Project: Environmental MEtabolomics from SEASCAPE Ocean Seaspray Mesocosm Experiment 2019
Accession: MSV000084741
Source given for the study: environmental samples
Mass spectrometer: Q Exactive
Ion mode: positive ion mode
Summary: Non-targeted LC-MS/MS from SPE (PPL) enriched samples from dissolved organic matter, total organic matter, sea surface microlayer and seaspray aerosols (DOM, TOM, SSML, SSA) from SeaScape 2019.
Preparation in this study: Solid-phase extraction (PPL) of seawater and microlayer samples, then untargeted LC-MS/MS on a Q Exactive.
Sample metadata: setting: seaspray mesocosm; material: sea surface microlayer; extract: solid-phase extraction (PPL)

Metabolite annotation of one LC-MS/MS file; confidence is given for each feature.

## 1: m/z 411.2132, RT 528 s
{"peak_list": [[411.2134, 10000, "C21H27N6O3+ precursor"], [393.2029, 1415, "C21H25N6O2+ loss of H2O"], [277.1404, 2144, "C12H17N6O2+"], [267.1382, 875], [259.1306, 252, "C12H15N6O+"], [183.0987, 4460, "C6H11N6O+"], [172.0704, 268, "C6H10N3O3+"], [167.1029, 171], [165.0881, 1376, "C6H9N6+"], [151.0725, 425], [140.0806, 241], [139.0725, 2732], [135.0802, 2418, "C9H11O+"], [127.0725, 720]]}
Assignment: C21H27N6O3+; most likely C21H26N6O3 as [M+H]+. No structure assigned. Likely class: Benzene and substituted derivatives.
Possible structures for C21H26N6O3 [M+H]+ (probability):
0.21 CC(C)(c1ccc(O)cc1)c1ccc(OCC(O)CNc2nc(N)nc(N)n2)cc1 (in silico)
0.79 something else

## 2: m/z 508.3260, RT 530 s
{"peak_list": [[508.3268, 3923, "C28H46NO7+ precursor"], [490.3159, 10000, "C28H44NO6+ loss of H2O"], [472.3049, 4089, "C28H42NO5+ loss of 2 H2O"], [462.3206, 307], [454.2940, 510, "C28H40NO4+ loss of 3 H2O"], [434.3262, 2786, "C26H44NO4+ loss of C2H2O3"], [416.3156, 1287, "C26H42NO3+ loss of C2H4O4"], [350.2681, 344], [110.0961, 7007, "C7H12N+"]]}
Assignment: Ion formula C28H46NO7+; adduct and structure open.

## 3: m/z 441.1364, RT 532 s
{"peak_list": [[441.1354, 10000, "C18H26NaO11+ precursor"], [395.9695, 231], [325.0524, 7158, "C12H14NaO9+"], [260.8132, 239], [255.0836, 340, "C10H16NaO6+"], [228.9189, 242], [227.0522, 2532, "C8H12NaO6+"], [168.1970, 222], [148.8292, 290], [112.0879, 237], [106.9650, 248], [97.8995, 263], [66.0601, 220]]}
Assignment: C18H26NaO11+; most likely C18H26O11 as [M+Na]+. No structure assigned.

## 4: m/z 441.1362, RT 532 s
{"peak_list": [[441.1354, 10000, "C18H26NaO11+ precursor"], [343.1320, 512], [325.0525, 9697, "C12H14NaO9+"], [255.0825, 348], [227.0523, 3157, "C8H12NaO6+"], [193.0483, 410, "C10H9O4+"]]}
Assignment: C18H26NaO11+; most likely C18H26O11 as [M+Na]+. No structure assigned. Likely class: Carboxylic acids and derivatives.

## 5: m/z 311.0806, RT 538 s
{"peak_list": [[311.0804, 6509, "C12H15N4O4S+ precursor"], [245.1028, 3691, "C12H13N4O2+ loss of H2O2S"], [230.0796, 356], [218.0224, 1592, "C6H8N3O4S+ from *S(=O)(=O)Nc1cc(OC)nc(OC)n1"], [156.0764, 10000, "C6H10N3O2+ from *Nc1cc(OC)nc(OC)n1"], [156.0111, 9546, "C6H6NO2S+ from *S(=O)(=O)c1ccc(N)cc1"], [155.0686, 806], [108.0441, 2830, "C6H6NO+"]]}
Assignment: Sulfadimethoxine, C12H14N4O4S, [M+H]+, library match (level 2). SMILES COc1cc(NS(=O)(=O)c2ccc(N)cc2)nc(OC)n1

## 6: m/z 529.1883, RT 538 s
{"peak_list": [[529.1880, 5830, "C22H34NaO13+ precursor"], [441.1347, 401, "C18H26NaO11+ loss of C4H8O2"], [413.1047, 7441, "C16H22NaO11+"], [343.1349, 564, "C14H24NaO8+"], [325.1245, 2463, "C14H22NaO7+"], [315.1046, 10000, "C12H20NaO8+"], [297.0942, 525, "C12H18NaO7+"], [227.0522, 2457, "C8H12NaO6+"]]}
Assignment: C22H34NaO13+; most likely C22H34O13 as [M+Na]+. No structure assigned.

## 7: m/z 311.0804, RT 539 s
{"peak_list": [[311.0806, 6514, "C12H15N4O4S+ precursor"], [245.1030, 3303, "C12H13N4O2+ loss of H2O2S"], [230.0799, 358], [218.0228, 1688, "C6H8N3O4S+ from *S(=O)(=O)Nc1cc(OC)nc(OC)n1"], [156.0765, 10000, "C6H10N3O2+ from *Nc1cc(OC)nc(OC)n1"], [156.0112, 9644, "C6H6NO2S+ from *S(=O)(=O)c1ccc(N)cc1"], [155.0688, 911], [108.0441, 2661, "C6H6NO+"]]}
Assignment: Sulfadimethoxine, C12H14N4O4S, [M+H]+, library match (level 2). SMILES COc1cc(NS(=O)(=O)c2ccc(N)cc2)nc(OC)n1

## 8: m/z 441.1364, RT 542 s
{"peak_list": [[441.1353, 10000, "C18H26NaO11+ precursor"], [343.1353, 1743, "C14H24NaO8+ loss of C4H2O3"], [325.1244, 842, "C14H22NaO7+"], [325.0519, 6509, "C12H14NaO9+"], [302.3657, 652], [263.7162, 726], [241.1248, 723], [227.0524, 5923, "C8H12NaO6+"], [165.1241, 651, "C9H18NaO+"], [129.0510, 833, "C4H10NaO3+"], [122.8917, 770], [96.8783, 671], [58.9369, 663]]}
Assignment: C18H26NaO11+; most likely C18H26O11 as [M+Na]+. No structure assigned.

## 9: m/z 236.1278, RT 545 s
{"peak_list": [[236.1275, 479, "C13H18NO3+ precursor"], [218.1171, 5776, "C13H16NO2+ loss of H2O"], [190.0609, 616], [149.0231, 10000, "C8H5O3+ loss of C5H13N"], [148.0391, 8320, "C8H6NO2+ loss of C5H12O"], [130.0283, 333], [88.1117, 867, "C5H14N+"], [71.0852, 812, "C5H11+"]]}
Assignment: C13H18NO3+; most likely C13H17NO3 as [M+H]+. No structure assigned. Likely class: Benzene and substituted derivatives.
Possible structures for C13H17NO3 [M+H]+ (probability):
0.20 2-(2-methylbutylcarbamoyl)benzoic acid, CCC(C)CNC(=O)c1ccccc1C(=O)O
0.05 2-(3-methylbutylcarbamoyl)benzoic acid, CC(C)CCNC(=O)c1ccccc1C(=O)O
0.75 something else

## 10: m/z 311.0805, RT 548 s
{"peak_list": [[311.0809, 6519, "C12H15N4O4S+ precursor"], [245.1032, 3428, "C12H13N4O2+ loss of H2O2S"], [230.0797, 363], [218.0229, 1791, "C6H8N3O4S+ from *S(=O)(=O)Nc1cc(OC)nc(OC)n1"], [156.0766, 10000, "C6H10N3O2+ from *Nc1cc(OC)nc(OC)n1"], [156.0113, 9404, "C6H6NO2S+ from *S(=O)(=O)c1ccc(N)cc1"], [155.0690, 841], [154.0611, 311, "C6H8N3O2+ from *Nc1cc(OC)nc(OC)n1"], [108.0442, 2939, "C6H6NO+"]]}
Assignment: Sulfadimethoxine, C12H14N4O4S, [M+H]+, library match (level 2). SMILES COc1cc(NS(=O)(=O)c2ccc(N)cc2)nc(OC)n1

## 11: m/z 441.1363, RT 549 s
{"peak_list": [[441.1358, 6719, "C18H26NaO11+ precursor"], [343.1350, 337], [325.1254, 5513, "C14H22NaO7+"], [267.0824, 545, "C11H16NaO6+"], [227.0523, 10000, "C8H12NaO6+"], [129.0521, 1265, "C4H10NaO3+"]]}
Assignment: C18H26NaO11+; most likely C18H26O11 as [M+Na]+. No structure assigned.

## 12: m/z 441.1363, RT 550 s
{"peak_list": [[441.1359, 5991, "C18H26NaO11+ precursor"], [325.1253, 5791, "C14H22NaO7+"], [267.0837, 454, "C11H16NaO6+"], [227.0523, 10000, "C8H12NaO6+"], [129.0520, 1180, "C4H10NaO3+"]]}
Assignment: C18H26NaO11+; most likely C18H26O11 as [M+Na]+. No structure assigned.

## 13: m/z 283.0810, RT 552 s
{"peak_list": [[265.1219, 445], [262.0782, 344], [241.1213, 457], [241.0982, 632], [237.1278, 625], [223.1126, 518], [209.1317, 430], [207.0634, 845], [204.1845, 364], [193.0492, 9243, "C10H9O4+ loss of C3H6O3"], [173.0955, 694], [172.1510, 355], [167.1411, 466], [163.0391, 3228, "C9H7O3+"], [153.0900, 422, "C9H13O2+"], [149.0232, 10000, "C8H5O3+"], [145.0998, 374], [135.0797, 356], [117.0542, 3696, "C5H9O3+"], [90.9569, 373], [89.0595, 1449, "C4H9O2+"], [60.0743, 359], [59.0490, 717, "C3H7O+"]]}
Assignment: C13H15O7+; most likely C13H14O7 as [M+H]+. No structure assigned.

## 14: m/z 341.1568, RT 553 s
{"peak_list": [[341.1569, 10000, "C15H26NaO7+ precursor"], [255.0838, 1974, "C10H16NaO6+ loss of C5H10O"], [225.0732, 2460, "C9H14NaO5+"], [157.0835, 237, "C6H14NaO3+"], [139.0730, 203, "C6H12NaO2+"], [139.0002, 244, "C4H4NaO4+"], [127.0728, 86]]}
Assignment: C15H26NaO7+; most likely C15H26O7 as [M+Na]+. No structure assigned. Likely class: Fatty Acyls.
Possible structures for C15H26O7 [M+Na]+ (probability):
0.11 CCC(CO)(CO)COC(=O)C=CC(=O)OCC(C)(C)CO (in silico)
0.89 something else

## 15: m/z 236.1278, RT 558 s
{"peak_list": [[236.1290, 437, "C13H18NO3+ precursor"], [218.1173, 9209, "C13H16NO2+ loss of H2O"], [149.0232, 10000, "C8H5O3+ loss of C5H13N"], [148.0392, 4031, "C8H6NO2+ loss of C5H12O"], [88.1118, 1174, "C5H14N+"], [71.0853, 759, "C5H11+"]]}
Assignment: C13H18NO3+; most likely C13H17NO3 as [M+H]+. No structure assigned. Likely class: Benzene and substituted derivatives.
Possible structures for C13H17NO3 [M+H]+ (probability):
0.20 2-(2-methylbutylcarbamoyl)benzoic acid, CCC(C)CNC(=O)c1ccccc1C(=O)O
0.05 2-(3-methylbutylcarbamoyl)benzoic acid, CC(C)CCNC(=O)c1ccccc1C(=O)O
0.75 something else

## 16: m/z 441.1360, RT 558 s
{"peak_list": [[441.1359, 3223, "C18H26NaO11+ precursor"], [325.1252, 2771, "C14H22NaO7+"], [227.0523, 10000, "C8H12NaO6+"], [129.0520, 1309, "C4H10NaO3+"]]}
Assignment: C18H26NaO11+; most likely C18H26O11 as [M+Na]+. No structure assigned.

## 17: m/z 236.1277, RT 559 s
{"peak_list": [[218.1172, 9492, "C13H16NO2+ loss of H2O"], [149.0231, 10000, "C8H5O3+ loss of C5H13N"], [148.0391, 3943, "C8H6NO2+ loss of C5H12O"], [88.1117, 1385, "C5H14N+"], [71.0852, 760, "C5H11+"]]}
Assignment: C13H18NO3+; most likely C13H17NO3 as [M+H]+. No structure assigned.
Possible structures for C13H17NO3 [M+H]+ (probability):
0.20 2-(2-methylbutylcarbamoyl)benzoic acid, CCC(C)CNC(=O)c1ccccc1C(=O)O
0.05 2-(3-methylbutylcarbamoyl)benzoic acid, CC(C)CCNC(=O)c1ccccc1C(=O)O
0.75 something else

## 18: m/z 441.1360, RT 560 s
{"peak_list": [[441.1360, 2961, "C18H26NaO11+ precursor"], [325.1253, 2761, "C14H22NaO7+"], [227.0524, 10000, "C8H12NaO6+"], [129.0521, 1289, "C4H10NaO3+"]]}
Assignment: C18H26NaO11+; most likely C18H26O11 as [M+Na]+. No structure assigned.

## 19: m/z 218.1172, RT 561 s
{"peak_list": [[218.1174, 7959, "C13H16NO2+ precursor"], [148.0391, 10000, "C8H6NO2+ loss of C5H10"], [130.0285, 693], [71.0852, 1105, "C5H11+"]]}
Assignment: Ion formula C13H16NO2+; adduct and structure open.
Possible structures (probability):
0.17 2-pentylisoindole-1,3-dione, CCCCCN1C(=O)c2ccccc2C1=O as [M+H]+
0.05 2-(2,2-dimethylpropyl)isoindole-1,3-dione, CC(C)(C)CN1C(=O)c2ccccc2C1=O as [M+H]+
0.05 2-[(2S)-2-methylbutyl]isoindole-1,3-dione, CCC(C)CN1C(=O)c2ccccc2C1=O as [M+H]+
0.05 2-(3-methylbutyl)isoindole-1,3-dione, CC(C)CCN1C(=O)c2ccccc2C1=O as [M+H]+
0.03 2-(3-methylbutylcarbamoyl)benzoic acid, CC(C)CCNC(=O)c1ccccc1C(=O)O as [M+H-H2O]+
0.65 something else

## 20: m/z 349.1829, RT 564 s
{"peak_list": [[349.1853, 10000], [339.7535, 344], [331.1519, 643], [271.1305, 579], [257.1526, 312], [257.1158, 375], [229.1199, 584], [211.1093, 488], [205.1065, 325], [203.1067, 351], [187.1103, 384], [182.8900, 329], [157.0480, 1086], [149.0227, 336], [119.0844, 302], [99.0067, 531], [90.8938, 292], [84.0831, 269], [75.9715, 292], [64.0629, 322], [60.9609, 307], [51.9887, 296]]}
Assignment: Not annotated.

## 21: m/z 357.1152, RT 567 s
{"peak_list": [[357.1152, 4417, "C14H22NaO9+ precursor"], [297.0943, 10000, "C12H18NaO7+ loss of C2H4O2"], [275.1122, 425, "C12H19O7+ loss of C2H3NaO2"], [159.0651, 4751, "C7H11O4+"], [117.0548, 304]]}
Assignment: C14H22NaO9+; most likely C14H22O9 as [M+Na]+. No structure assigned.
Possible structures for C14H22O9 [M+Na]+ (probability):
0.43 [2-acetyloxy-3-(2,3-diacetyloxypropoxy)propyl] acetate, CC(=O)OCC(COCC(COC(C)=O)OC(C)=O)OC(C)=O
0.13 CC(=O)OCC(COC(C)=O)OCC(COC(C)=O)OC(C)=O
0.09 CC(=O)OCC(COC(C)=O)OC(COC(C)=O)COC(C)=O
0.35 something else

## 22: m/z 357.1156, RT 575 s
{"peak_list": [[357.1167, 3611, "C14H22NaO9+ precursor"], [355.0810, 484], [339.1584, 374], [306.3160, 363], [297.0944, 10000, "C12H18NaO7+ loss of C2H4O2"], [271.8089, 388], [247.8759, 375], [231.0630, 379], [211.9214, 431], [182.8285, 417], [168.9696, 428], [159.0647, 4795, "C7H11O4+"], [157.1011, 458, "C12H13+"], [156.1429, 381], [143.0336, 674, "C6H7O4+"], [132.9590, 392], [68.0037, 341]]}
Assignment: C14H22NaO9+; most likely C14H22O9 as [M+Na]+. No structure assigned.
Possible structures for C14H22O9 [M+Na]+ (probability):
0.43 [2-acetyloxy-3-(2,3-diacetyloxypropoxy)propyl] acetate, CC(=O)OCC(COCC(COC(C)=O)OC(C)=O)OC(C)=O
0.13 CC(=O)OCC(COC(C)=O)OCC(COC(C)=O)OC(C)=O
0.09 CC(=O)OCC(COC(C)=O)OC(COC(C)=O)COC(C)=O
0.35 something else
